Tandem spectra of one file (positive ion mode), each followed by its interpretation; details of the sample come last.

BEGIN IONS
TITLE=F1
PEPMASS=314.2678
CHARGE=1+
142.1314 4
142.1603 26 C9H20N+ (C9H16O3 lost)
143.1586 4
149.0603 51
154.1243 14 C9H16NO+ (C9H20O2 lost)
172.0851 4
172.1329 100 C9H18NO2+ (C9H18O lost)
173.1322 8
297.2609 3
314.2671 92 C18H36NO3+ precursor
END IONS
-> Composition C18H36NO3+; not identified further. Retention 260 s.

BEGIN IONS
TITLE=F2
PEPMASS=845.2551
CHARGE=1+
123.0479 11
139.0276 8
165.0561 8 C9H9O3+
167.0701 5 C9H11O3+
252.1350 5
291.0836 100
292.0844 18
423.1323 29
424.1088 10
424.1316 9
END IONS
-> Composition C40H45O20+; not identified further. Likely class: Flavonoids. Retention 125 s.
Structure candidates for C20H22O10 [2M+H]+, most likely first: Oc1ccc(C2Oc3cc(OC4OCC(O)C(O)C4O)cc(O)c3CC2O)cc1O, p=30%; OCC1OC(Oc2cc(O)c3c(c2)OC(c2ccc(O)c(O)c2)C(O)C3)C(O)C1O, p=8%; not listed, p=62%

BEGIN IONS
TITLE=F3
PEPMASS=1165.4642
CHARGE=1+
249.1102 100 C14H17O4+
250.1143 16
251.1259 6 C14H19O4+
267.1222 81 C14H19O5+
268.1243 15
269.1351 2
411.1642 4
422.1770 2
429.1755 2
583.2617 3
END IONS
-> Composition C56H77O26+; not identified further. Likely class: Lignan glycosides. Retention 165 s.
Structure candidates for C28H38O13 [2M+H]+, most likely first: Lyoniresinol 9'-glucoside, COc1cc(C2c3c(cc(OC)c(O)c3OC)CC(CO)C2COC2OC(CO)C(O)C(O)C2O)cc(OC)c1O, p=30%; Lyoniresinol 9-glucoside, COc1cc(C2c3c(cc(OC)c(O)c3OC)CC(COC3OC(CO)C(O)C(O)C3O)C2CO)cc(OC)c1O, p=12%; COc1cc(C2c3c(cc(OC)c(OC)c3O)CC(COC3OC(CO)C(O)C(O)C3O)C2CO)cc(O)c1OC, p=3%; not listed, p=55%

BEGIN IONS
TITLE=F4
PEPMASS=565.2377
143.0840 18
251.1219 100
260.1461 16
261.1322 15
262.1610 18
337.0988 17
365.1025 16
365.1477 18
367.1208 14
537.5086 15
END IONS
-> No annotation. Retention 136 s.

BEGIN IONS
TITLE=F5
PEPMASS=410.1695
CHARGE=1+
197.0690 9 C12H9N2O+
227.0803 13
245.0904 100
246.0968 28
263.1184 12
265.1380 20
288.0914 15
392.1571 30 C20H21F3N3O2+ (H2O lost)
393.1336 18
410.1657 48 C20H23F3N3O3+ precursor
END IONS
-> Best formula C20H22F3N3O3 as [M+H]+; not identified further. Retention 183 s.

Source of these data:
Sample origin: Homo sapiens
Mass spectrometer: maXis
Preparation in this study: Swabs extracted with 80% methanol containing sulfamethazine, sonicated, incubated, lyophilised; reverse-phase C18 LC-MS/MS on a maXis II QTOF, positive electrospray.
Clinical group: deceased
Method: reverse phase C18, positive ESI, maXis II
Treatment: decomposition of donor body outdoors
Extract: 80% methanol
Material: skin swab
Dataset: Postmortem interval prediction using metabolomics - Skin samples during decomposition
